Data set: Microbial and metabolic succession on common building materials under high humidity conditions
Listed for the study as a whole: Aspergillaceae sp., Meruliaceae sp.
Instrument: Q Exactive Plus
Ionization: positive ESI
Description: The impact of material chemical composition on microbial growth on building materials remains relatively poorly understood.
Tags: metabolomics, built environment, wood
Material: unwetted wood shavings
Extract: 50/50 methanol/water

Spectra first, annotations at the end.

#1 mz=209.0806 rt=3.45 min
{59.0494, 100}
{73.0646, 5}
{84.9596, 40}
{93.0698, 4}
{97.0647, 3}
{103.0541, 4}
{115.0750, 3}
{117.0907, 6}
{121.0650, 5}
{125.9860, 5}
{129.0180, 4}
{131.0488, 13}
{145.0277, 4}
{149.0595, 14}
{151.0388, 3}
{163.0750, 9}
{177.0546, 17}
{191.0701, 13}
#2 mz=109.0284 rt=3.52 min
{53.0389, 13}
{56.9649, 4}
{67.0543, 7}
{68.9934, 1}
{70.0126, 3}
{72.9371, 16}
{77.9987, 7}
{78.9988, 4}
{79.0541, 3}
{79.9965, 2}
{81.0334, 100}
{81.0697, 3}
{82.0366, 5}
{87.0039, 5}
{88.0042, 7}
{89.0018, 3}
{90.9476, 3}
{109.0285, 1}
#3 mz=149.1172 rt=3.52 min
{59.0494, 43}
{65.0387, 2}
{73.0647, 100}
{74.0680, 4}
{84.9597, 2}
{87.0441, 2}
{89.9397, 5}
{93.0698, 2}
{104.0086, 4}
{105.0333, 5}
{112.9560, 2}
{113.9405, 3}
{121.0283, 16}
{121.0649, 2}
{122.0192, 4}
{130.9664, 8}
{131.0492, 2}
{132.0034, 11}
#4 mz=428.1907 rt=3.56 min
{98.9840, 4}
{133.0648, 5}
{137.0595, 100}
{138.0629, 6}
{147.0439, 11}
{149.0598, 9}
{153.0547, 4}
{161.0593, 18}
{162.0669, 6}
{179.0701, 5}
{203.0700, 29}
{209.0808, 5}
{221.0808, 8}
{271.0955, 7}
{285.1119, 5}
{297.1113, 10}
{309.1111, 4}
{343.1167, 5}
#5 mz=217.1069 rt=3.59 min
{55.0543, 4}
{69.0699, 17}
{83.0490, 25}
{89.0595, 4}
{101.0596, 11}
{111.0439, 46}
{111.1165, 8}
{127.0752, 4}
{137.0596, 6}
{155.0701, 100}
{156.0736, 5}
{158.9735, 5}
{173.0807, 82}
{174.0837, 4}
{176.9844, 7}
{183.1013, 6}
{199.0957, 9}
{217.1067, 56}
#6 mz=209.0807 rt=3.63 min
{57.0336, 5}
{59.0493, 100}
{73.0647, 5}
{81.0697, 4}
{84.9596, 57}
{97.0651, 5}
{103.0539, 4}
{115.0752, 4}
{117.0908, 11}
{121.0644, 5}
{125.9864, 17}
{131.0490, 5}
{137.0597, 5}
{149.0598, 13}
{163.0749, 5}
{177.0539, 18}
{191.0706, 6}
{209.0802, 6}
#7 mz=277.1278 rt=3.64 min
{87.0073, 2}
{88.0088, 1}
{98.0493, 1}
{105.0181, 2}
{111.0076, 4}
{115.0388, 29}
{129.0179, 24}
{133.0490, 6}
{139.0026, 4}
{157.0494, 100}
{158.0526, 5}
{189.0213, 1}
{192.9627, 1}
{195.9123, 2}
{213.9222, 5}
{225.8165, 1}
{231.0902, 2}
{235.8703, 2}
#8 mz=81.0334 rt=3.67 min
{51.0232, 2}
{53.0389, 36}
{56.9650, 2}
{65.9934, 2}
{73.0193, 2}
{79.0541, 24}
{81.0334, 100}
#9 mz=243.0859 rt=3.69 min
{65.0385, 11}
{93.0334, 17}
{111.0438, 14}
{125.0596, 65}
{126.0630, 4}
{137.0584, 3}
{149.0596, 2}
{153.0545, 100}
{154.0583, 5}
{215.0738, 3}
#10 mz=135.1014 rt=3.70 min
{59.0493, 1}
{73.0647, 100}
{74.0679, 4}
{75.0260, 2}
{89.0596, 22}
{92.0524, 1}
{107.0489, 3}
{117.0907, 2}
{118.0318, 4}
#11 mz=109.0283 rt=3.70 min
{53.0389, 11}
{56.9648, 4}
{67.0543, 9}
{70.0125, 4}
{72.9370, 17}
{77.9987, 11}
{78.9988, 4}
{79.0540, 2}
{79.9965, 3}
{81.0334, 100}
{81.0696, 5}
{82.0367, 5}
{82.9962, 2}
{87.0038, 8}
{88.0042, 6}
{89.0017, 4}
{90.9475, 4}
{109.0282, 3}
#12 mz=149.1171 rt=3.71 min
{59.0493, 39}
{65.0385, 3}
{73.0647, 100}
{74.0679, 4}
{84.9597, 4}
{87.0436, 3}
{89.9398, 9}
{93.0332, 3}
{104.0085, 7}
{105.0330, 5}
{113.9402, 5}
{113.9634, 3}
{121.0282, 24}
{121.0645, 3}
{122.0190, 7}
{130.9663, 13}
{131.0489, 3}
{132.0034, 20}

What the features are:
1 (209.0806): Composition C11H13O4+; not identified further.
Structure candidates for C11H12O4 [M+H]+, most likely first: Sinapaldehyde, COc1cc(C=CC=O)cc(OC)c1O 0.19 | Methyl ferulate, COC(=O)C=Cc1ccc(O)c(OC)c1 0.06 | other 0.75
Fragment ions: m/z 59.0494 C3H7O+ | m/z 73.0646 C4H9O+ | m/z 121.0650 C8H9O+ (C3H4O3 lost) | m/z 131.0488 C9H7O+ (C2H6O3 lost) | m/z 149.0595 C9H9O2+ (C2H4O2 lost) | m/z 163.0750 C10H11O2+ (CH2O2 lost) | m/z 177.0546 C10H9O3+ (CH4O lost) | m/z 191.0701 C11H11O3+ (H2O lost)
2 (109.0284): Composition C6H5O2+; not identified further.
Structure candidates, most likely first: 5-Hydroxymethyl-2-furancarboxaldehyde, O=Cc1ccc(CO)o1 as [M+H-H2O]+ 0.09 | pyrylium-3-carbaldehyde, O=Cc1ccc[o+]c1 as [M]+ 0.04 | 1,4-benzoquinone, O=C1C=CC(=O)C=C1 as [M+H]+ 0.04 | 4-oxohexa-2,5-dienoic acid, C=CC(=O)C=CC(=O)O as [M+H-H2O]+ 0.04 | other 0.79
Fragment ions: m/z 53.0389 C4H5+ (C2O2 lost) | m/z 81.0334 C5H5O+ (CO lost) | m/z 109.0285 C6H5O2+ precursor
3 (149.1172): C7H17O3+; most likely C7H16O3 as [M+H]+. No structure assigned. Likely class: Organooxygen compounds.
Fragment ions: m/z 59.0494 C3H7O+ (C4H10O2 lost) | m/z 73.0647 C4H9O+ (C3H8O2 lost)
4 (428.1907): C20H30NO9+; most likely C20H26O9 as [M+NH4]+. No structure assigned.
Structure candidates for C20H26O9 [M+NH4]+, most likely first: COc1cc(C(O)C(CO)Oc2ccc(C(O)C(O)CO)cc2OC)ccc1O 0.49 | other 0.51
Fragment ions: m/z 133.0648 C9H9O+ | m/z 137.0595 C8H9O2+ | m/z 147.0439 C9H7O2+ | m/z 149.0598 C9H9O2+ | m/z 161.0593 C10H9O2+ | m/z 179.0701 C10H11O3+ | m/z 203.0700 C12H11O3+ | m/z 209.0808 C11H13O4+ | m/z 221.0808 C12H13O4+ | m/z 285.1119 C17H17O4+ | m/z 297.1113 C18H17O4+ | m/z 309.1111 C19H17O4+ | m/z 343.1167 C19H19O6+ (CH11NO3 lost)
5 (217.1069): Composition C10H17O5+; not identified further.
Fragment ions: m/z 69.0699 C5H9+ | m/z 83.0490 C5H7O+ | m/z 89.0595 C4H9O2+ | m/z 101.0596 C5H9O2+ | m/z 111.0439 C6H7O2+ | m/z 111.1165 C8H15+ | m/z 127.0752 C7H11O2+ (C3H6O3 lost) | m/z 137.0596 C8H9O2+ (C2H8O3 lost) | m/z 155.0701 C8H11O3+ (C2H6O2 lost) | m/z 173.0807 C8H13O4+ (C2H4O lost) | m/z 199.0957 C10H15O4+ (H2O lost) | m/z 217.1067 C10H17O5+ precursor
6 (209.0807): Composition C11H13O4+; not identified further.
Structure candidates for C11H12O4 [M+H]+, most likely first: Sinapaldehyde, COc1cc(C=CC=O)cc(OC)c1O 0.19 | Methyl ferulate, COC(=O)C=Cc1ccc(O)c(OC)c1 0.06 | other 0.75
Fragment ions: m/z 57.0336 C3H5O+ | m/z 59.0493 C3H7O+ | m/z 73.0647 C4H9O+ | m/z 97.0651 C6H9O+ | m/z 103.0539 C8H7+ | m/z 121.0644 C8H9O+ (C3H4O3 lost) | m/z 131.0490 C9H7O+ (C2H6O3 lost) | m/z 137.0597 C8H9O2+ (C3H4O2 lost) | m/z 149.0598 C9H9O2+ (C2H4O2 lost) | m/z 163.0749 C10H11O2+ (CH2O2 lost) | m/z 177.0539 C10H9O3+ (CH4O lost) | m/z 191.0706 C11H11O3+ (H2O lost) | m/z 209.0802 C11H13O4+ precursor
7 (277.1278): Level 2: Triethyl citrate | C12H20O7 | [M+H]+ | CCOC(=O)CC(O)(CC(=O)OCC)C(=O)OCC. Class: Organic acids and derivatives / Carboxylic acids and derivatives.
Fragment ions: m/z 87.0073 C3H3O3+ | m/z 105.0181 C3H5O4+ | m/z 111.0076 C5H3O3+ | m/z 115.0388 C5H7O3+ | m/z 129.0179 C5H5O4+ | m/z 133.0490 C5H9O4+ | m/z 157.0494 C7H9O4+
8 (81.0334): Composition C5H5O+; not identified further.
Fragment ions: m/z 51.0232 C4H3+ (CH2O lost) | m/z 53.0389 C4H5+ (CO lost) | m/z 81.0334 C5H5O+ precursor
9 (243.0859): C11H15O6+; most likely C11H14O6 as [M+H]+. No structure assigned.
Structure candidates for C11H14O6 [M+H]+, most likely first: COc1cc(C=O)ccc1OC(O)C(O)CO (in silico) 0.10 | C=CC(=O)OC1C=C(C(=O)OC)CC(O)C1O 0.04 | Phyllostin, COC(=O)C1=CC(O)C2OC(=O)C(C)OC2C1 0.04 | other 0.82
Fragment ions: m/z 65.0385 C5H5+ | m/z 93.0334 C6H5O+ | m/z 111.0438 C6H7O2+ | m/z 125.0596 C7H9O2+ | m/z 153.0545 C8H9O3+ (C3H6O3 lost)
10 (135.1014): Composition C6H15O3+; not identified further. Likely class: Organooxygen compounds.
Fragment ions: m/z 73.0647 C4H9O+ (C2H6O2 lost) | m/z 89.0596 C4H9O2+ (C2H6O lost)
11 (109.0283): Composition C6H5O2+; not identified further.
Structure candidates, most likely first: 5-Hydroxymethyl-2-furancarboxaldehyde, O=Cc1ccc(CO)o1 as [M+H-H2O]+ 0.09 | pyrylium-3-carbaldehyde, O=Cc1ccc[o+]c1 as [M]+ 0.04 | 1,4-benzoquinone, O=C1C=CC(=O)C=C1 as [M+H]+ 0.04 | 4-oxohexa-2,5-dienoic acid, C=CC(=O)C=CC(=O)O as [M+H-H2O]+ 0.04 | other 0.79
Fragment ions: m/z 53.0389 C4H5+ (C2O2 lost) | m/z 81.0334 C5H5O+ (CO lost) | m/z 109.0282 C6H5O2+ precursor
12 (149.1171): C7H17O3+; most likely C7H16O3 as [M+H]+. No structure assigned. Likely class: Organooxygen compounds.
Fragment ions: m/z 59.0493 C3H7O+ (C4H10O2 lost) | m/z 73.0647 C4H9O+ (C3H8O2 lost)
